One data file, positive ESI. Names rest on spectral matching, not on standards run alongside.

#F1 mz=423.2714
strong (>30%): 149.0223 [C8H5O3+]
medium (5-30%): 109.1004 [C8H13+] 127.1108 [C8H15O+] 167.0327 [C8H7O4+]
weak (<5%): 81.0695 83.0851 85.0643 95.0849
-> Best ion formula, uncertain: C24H39O6+. Confidence 0.68. RT 10.3 min.

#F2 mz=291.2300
strong (>30%): 85.1008 [C6H13+] 95.0849 [C7H11+] 109.1005 [C8H13+] 273.2206 [C19H29O+] 291.2310 [precursor]
medium (5-30%): 81.0696 [C6H9+] 83.0851 [C6H11+] 85.0644 [C5H9O+] 89.0592 93.0693 [C7H9+] 105.0693 [C8H9+] 107.0848 [C8H11+] 119.0848 [C9H11+] 121.0640 [C8H9O+] 121.1004 [C9H13+] 123.1161 [C9H15+] 133.1003 [C10H13+] 135.0796 [C9H11O+] 135.1160 [C10H15+] 145.1003 [C11H13+] 147.1160 [C11H15+] 149.0954 [C10H13O+] 149.1317 [C11H17+] 151.0962 151.1114 [C10H15O+] 159.1159 [C12H15+] 161.1315 [C12H17+] 163.1107 [C11H15O+] 163.1472 [C12H19+] 165.0900 [C10H13O2+] 171.1155 175.1468 [C13H19+] 191.1418 [C13H19O+] 247.2039 [C17H27O+] 255.2090 [C19H27+] 273.1843
-> Ion formula C19H31O2+; adduct and structure open. Confidence 1.00. RT 10.2 min.

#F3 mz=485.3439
strong (>30%): 89.0592 133.0850
medium (5-30%): 85.1007 [C6H13+] 87.0436 [C4H7O2+] 177.1110
weak (<5%): 107.0696 121.0639 130.0855 131.0694 147.0794 [C10H11O+] 149.0952 163.1105 209.1158 [C12H17O3+] 247.2040 253.1416 273.2195
-> Ion formula C27H49O7+; adduct and structure open. Confidence 0.93. RT 10.1 min.

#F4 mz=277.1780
strong (>30%): 235.1677 [C15H23O2+] 277.1780 [precursor]
medium (5-30%): 179.1054 [C11H15O2+]
weak (<5%): 95.0848 107.0848 121.1003 147.1158 149.1315 177.1264 219.1366
-> Ion formula C17H25O3+; adduct and structure open. Confidence 0.99. RT 10.3 min.

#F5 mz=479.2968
strong (>30%): 83.0486 [C5H7O+] 109.1004 [C8H13+] 145.1001 [C11H13+] 193.1572 [C13H21O+]
medium (5-30%): 81.0694 [C6H9+] 85.0642 [C5H9O+] 93.0692 [C7H9+] 95.0484 [C6H7O+] 95.0848 [C7H11+] 105.0691 [C8H9+] 107.0847 [C8H11+] 109.0640 [C7H9O+] 119.0846 [C9H11+] 121.1002 [C9H13+] 123.1158 [C9H15+] 133.0638 [C9H9O+] 133.1001 [C10H13+] 135.0793 [C9H11O+] 135.1157 [C10H15+] 145.0637 [C10H9O+] 147.0793 [C10H11O+] 151.0743 [C9H11O2+] 151.1106 [C10H15O+] 159.1157 [C12H15+] 177.1624 [C13H21+] 187.1103 [C13H15O+] 201.1258 [C14H17O+] 205.1208 [C13H17O2+] 211.1102 [C15H15O+] 229.1207 [C15H17O2+] 247.1310 [C15H19O3+] 285.1829 [C19H25O2+] 303.1933 [C19H27O3+] 393.2244 [C22H33O6+] 461.2864 [C27H41O6+] 479.2946 [precursor]
-> Ion formula C27H43O7+; adduct and structure open. Confidence 1.00. RT 10.1 min.

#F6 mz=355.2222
strong (>30%): 101.0955 [C6H13O+] 199.0717 [C6H16O5P+]
medium (5-30%): 83.0851 [C6H11+] 98.9835 [H4O4P+] 124.9990 [C2H6O4P+] 143.0095 [C2H8O5P+] 255.1340 [C10H24O5P+] 299.1599 [C12H28O6P+] 355.2224 [precursor]
weak (<5%): 81.0694 93.0693 95.0849 105.0691 107.0848 109.1005 119.0847 121.0640 121.1004 123.1160 133.1005 135.1159 142.1217 145.1005 147.1160 149.0953 155.0455 159.1158 243.0978
-> C16H36O6P+; most likely C16H35O6P as [M+H]+. No structure assigned. Likely class: Organic phosphoric acids and derivatives. Confidence 0.98. RT 10.2 min.
Ranked candidates for C16H35O6P [M+H]+: CCCCOCCOP(=O)(OCCCC)OCCOCCCC (in silico), p=22%; not listed, p=78%

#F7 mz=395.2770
strong (>30%): 83.0851 [C6H11+] 89.0592 121.0640 [C8H9O+] 133.0639 [C9H9O+] 133.0850 147.0795 [C10H11O+] 161.0950 [C11H13O+]
medium (5-30%): 81.0695 [C6H9+] 87.0436 [C4H7O2+] 93.0693 [C7H9+] 95.0849 [C7H11+] 105.0692 [C8H9+] 107.0485 [C7H7O+] 107.0847 [C8H11+] 109.1004 [C8H13+] 119.0847 [C9H11+] 121.1002 [C9H13+] 125.1317 [C9H17+] 133.0999 [C10H13+] 135.0795 [C9H11O+] 149.0951 [C10H13O+] 163.1106 [C11H15O+] 165.0899 [C10H13O2+] 173.0949 [C12H13O+] 175.1106 [C12H15O+] 177.1110 189.1262 [C13H17O+] 191.1054 [C12H15O2+] 205.1211 [C13H17O2+] 219.1366 [C14H19O2+] 245.1884 [C17H25O+] 271.1521 [C14H23O5+] 289.2144 [C19H29O2+] 311.1830 [C17H27O5+] 325.1985 [C18H29O5+] 339.2142 [C19H31O5+]
-> Ion formula C23H39O5+; adduct and structure open. Confidence 0.97. RT 10.4 min.

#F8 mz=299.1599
strong (>30%): 83.0851 [C6H11+] 101.0955 [C6H13O+] 199.0717 [C6H16O5P+] 299.1600 [precursor]
medium (5-30%): 81.0695 [C6H9+] 85.0643 [C5H9O+] 93.0693 [C7H9+] 95.0849 [C7H11+] 97.1005 [C7H13+] 98.9835 [H4O4P+] 107.0847 [C8H11+] 109.1005 [C8H13+] 119.0848 [C9H11+] 121.1004 [C9H13+] 123.1160 [C9H15+] 124.9991 [C2H6O4P+] 133.1002 [C10H13+] 143.0095 [C2H8O5P+] 145.1004 [C11H13+] 157.1003 [C12H13+] 159.1159 [C12H15+] 171.1157 197.1313 211.1471 253.1936 281.1879
weak (<5%): 105.0691 [C8H9+] 131.0846 142.1214 143.0849 147.1158 [C11H15+] 151.1108 [C10H15O+] 169.0998 183.1158 185.1313 239.1788
-> Ion formula C12H28O6P+; adduct and structure open. Likely class: Organic phosphoric acids and derivatives. Possibly formed in the source. Confidence 1.00. RT 10.3 min.

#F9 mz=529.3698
strong (>30%): 89.0592 133.0851
medium (5-30%): 85.1008 [C6H13+] 87.0436 [C4H7O2+] 147.0795 [C10H11O+] 177.1110 209.1160 [C12H17O3+]
weak (<5%): 107.0695 121.0640 131.0694 149.0953 163.1107 221.1371 247.2043 253.1417 273.2194 335.2559
-> Ion formula C29H53O8+; adduct and structure open. Confidence 0.94. RT 10.1 min.

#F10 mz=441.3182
strong (>30%): 89.0592 133.0851 209.1159 [C12H17O3+]
medium (5-30%): 85.1008 [C6H13+] 87.0436 [C4H7O2+] 121.0640 [C8H9O+] 147.0795 [C10H11O+] 149.0952 [C10H13O+] 163.1107 [C11H15O+] 177.1113 291.2303 [C19H31O2+] 335.2561 [C21H35O3+]
weak (<5%): 81.0695 83.0851 91.0537 93.0694 95.0850 105.0691 107.0698 107.0847 109.1006 119.0484 119.0848 121.1003 123.1160 127.1473 135.0795 161.0952 163.0742 165.0899 173.0952 191.1055 247.2037 253.1401 273.2196 423.3241
-> C25H45O6+; most likely C25H44O6 as [M+H]+. No structure assigned. Confidence 0.81. RT 10.2 min.
Ranked candidates for C25H44O6 [M+H]+: CCCCCCCCCc1ccc(OCCOCCOCCOCCOCCO)cc1, p=47%; CCCCCCCCCc1ccccc1OCCOCCOCCOCCOCCO, p=4%; not listed, p=49%

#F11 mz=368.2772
strong (>30%): 83.0851 [C6H11+] 89.0591 121.0639 [C8H9O+] 125.1316 [C9H17+] 133.0849 227.1262 [C12H19O4+] 253.1416 [C14H21O4+] 267.1573 [C15H23O4+] 281.1728 [C16H25O4+] 295.1884 [C17H27O4+]
medium (5-30%): 87.0435 [C4H7O2+] 93.0692 [C7H9+] 107.0484 [C7H7O+] 119.0846 [C9H11+] 133.0639 [C9H9O+] 135.0794 [C9H11O+] 147.0793 [C10H11O+] 149.0951 [C10H13O+] 161.0950 [C11H13O+] 163.1106 [C11H15O+] 165.0898 [C10H13O2+] 175.1105 [C12H15O+] 189.1259 [C13H17O+] 205.1210 219.1365 245.1883 289.2142 [C19H29O2+] 351.2505 [C21H35O4+]
weak (<5%): 91.0535 105.0691 [C8H9+] 119.0482 139.0743 179.1055 191.1050 [C12H15O2+] 209.1153 233.1524
-> C21H38NO4+; most likely C21H34O4 as [M+NH4]+. No structure assigned. Confidence 1.00. RT 10.4 min.

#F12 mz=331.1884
strong (>30%): 149.0588 [C9H9O2+] 271.1675 [C18H23O2+]
medium (5-30%): 121.1004 [C9H13+] 177.0899 [C11H13O2+] 191.1054 [C12H15O2+] 331.1872 [precursor]
weak (<5%): 76.0390 81.0695 83.0851 91.0536 93.0693 95.0485 95.0849 105.0693 107.0849 109.0641 109.1005 119.0847 121.0640 133.1002 135.0795 145.1002 147.1159 149.0950 [C10H13O+] 151.0744 159.1158 163.0743 171.1157 173.0951 173.1315 187.1104 189.1262 213.1260 215.1054 229.1572 [C16H21O+] 313.2541
-> Ion formula C20H27O4+; adduct and structure open. Confidence 1.00. RT 10.3 min.

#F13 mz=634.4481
strong (>30%): 89.0592 [C4H9O2+] 133.0850 [C6H13O3+]
medium (5-30%): 85.1007 [C6H13+] 87.0436 [C4H7O2+] 131.0695 [C6H11O3+] 147.0795 [C10H11O+] 177.1110 [C8H17O4+] 209.1159 [C12H17O3+]
weak (<5%): 107.0697 [C4H11O3+] 121.0640 [C8H9O+] 149.0952 [C10H13O+] 163.1106 [C11H15O+] 175.0952 [C8H15O4+] 191.1057 [C12H15O2+] 221.1367 [C10H21O5+] 247.2042 [C17H27O+] 253.1419 273.2195 [C19H29O+] 291.2307 [C19H31O2+] 297.1679 335.2561 [C21H35O3+] 379.2819
-> Level 3: C33H60O10 | [M+NH4]+ | Nonoxynol-9 or isomer | CCCCCCCCCc1ccc(OCCOCCOCCOCCOCCOCCOCCOCCOCCO)cc1. Belongs to Phenol ethers. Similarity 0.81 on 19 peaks. RT 10.1 min.

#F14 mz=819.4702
strong (>30%): 421.2299 [C18H39NaO7P+]
medium (5-30%): 146.9808 221.0536 [C6H15NaO5P+] 321.1416 [C12H27NaO6P+]
weak (<5%): 203.0429
-> Ion formula C36H78NaO14P2+; adduct and structure open. Likely class: Organic phosphoric acids and derivatives. Confidence 0.99. RT 10.3 min.

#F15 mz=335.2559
strong (>30%): 85.1008 [C6H13+] 121.0640 [C8H9O+] 147.0795 [C10H11O+] 209.1160 [C12H17O3+]
medium (5-30%): 87.0435 [C4H7O2+] 89.0592 119.0484 [C8H7O+] 119.0848 [C9H11+] 135.0796 [C9H11O+] 149.0952 [C10H13O+] 163.1108 [C11H15O+] 191.1055 [C12H15O2+] 335.2559 [precursor]
weak (<5%): 81.0695 91.0537 [C7H7+] 93.0694 95.0850 105.0692 107.0849 109.1004 121.1004 123.0796 123.1161 127.1472 133.1003 135.1158 147.1157 149.0227 161.0956 163.0744 [C10H11O2+] 165.0901 [C10H13O2+] 173.0950 247.2042 273.2194 317.2083 317.2459
-> Ion formula C21H35O3+; adduct and structure open. Confidence 0.93. RT 10.2 min.

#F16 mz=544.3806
strong (>30%): 83.0850 [C6H11+] 89.0591 125.1316 [C9H17+] 133.0850
medium (5-30%): 87.0435 [C4H7O2+] 121.0639 [C8H9O+] 131.0694 [C6H11O3+] 133.0640 [C9H9O+] 147.0794 [C10H11O+] 161.0950 [C11H13O+] 165.0898 [C10H13O2+] 175.0953 [C8H15O4+] 175.1105 [C12H15O+] 177.1109 193.1210 [C12H17O2+] 209.1156 [C12H17O3+] 245.1884 [C17H25O+] 289.2141 [C19H29O2+] 333.2405 403.2301 [C20H35O8+] 527.3542 [C29H51O8+]
weak (<5%): 91.0535 95.0483 105.0690 119.0484 [C8H7O+] 119.0846 [C9H11+] 135.0793 149.0949 159.0796 173.0948 [C12H13O+] 187.1102 189.1257 [C13H17O+] 191.1052 [C12H15O2+] 205.1208 271.2039 457.2747
-> C29H54NO8+; most likely C29H50O8 as [M+NH4]+. No structure assigned. Confidence 0.99. RT 10.4 min.

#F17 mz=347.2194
strong (>30%): 83.0850 [C6H11+] 245.1154 [C15H17O3+] 311.1982 [C21H27O2+] 329.2089 [C21H29O3+]
medium (5-30%): 81.0694 [C6H9+] 93.0692 [C7H9+] 95.0848 [C7H11+] 97.1005 [C7H13+] 107.0847 [C8H11+] 109.1004 [C8H13+] 119.0846 [C9H11+] 121.1003 [C9H13+] 133.1001 [C10H13+] 135.1158 [C10H15+] 149.0587 [C9H9O2+] 149.1314 [C11H17+] 157.1001 [C12H13+] 163.0742 [C10H11O2+] 171.1156 [C13H15+] 173.1311 [C13H17+] 175.1468 [C13H19+] 189.0896 [C12H13O2+] 191.0688 [C11H11O3+] 199.1102 [C14H15O+] 203.1050 [C13H15O2+] 217.1208 [C14H17O2+] 227.1054 227.1412 [C16H19O+] 241.1208 247.1304 [C15H19O3+] 259.1310 [C16H19O3+] 273.1467 [C17H21O3+] 283.2036 [C20H27O+] 287.1620 [C18H23O3+] 301.2143 [C20H29O2+] 347.2175 [precursor]
-> Ion formula C21H31O4+; adduct and structure open. Confidence 1.00. RT 10.4 min.

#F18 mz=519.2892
strong (>30%): 519.2894 [precursor]
medium (5-30%): 303.1548 [C16H24NaO4+] 393.1870 429.2584 [C24H38NaO5+] 501.2788 [C27H42NaO7+]
weak (<5%): 89.0592 113.0202 [C3H6NaO3+] 133.0851 151.0720 [C7H12NaO2+] 167.1032 259.1655 [C15H24NaO2+] 265.1024 [C12H18NaO5+] 277.1754 285.1440 [C16H22NaO3+] 291.1185 [C14H20NaO5+] 308.1832 325.1763 [C19H26NaO3+] 367.2587 [C23H36NaO2+] 375.1750 [C19H28NaO6+] 393.2374 411.2477 [C24H36NaO4+] 415.2064 [C22H32NaO6+] 483.2665
-> C27H44NaO8+; most likely C27H44O8 as [M+Na]+. No structure assigned. Confidence 0.98. RT 10.1 min.

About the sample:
Source given for the study: environmental samples
Mass spectrometer: Q Exactive
This injection: material: sea spray aerosol; bloom: 3; setting: BEAST 2018 mesocosm experiment
Study: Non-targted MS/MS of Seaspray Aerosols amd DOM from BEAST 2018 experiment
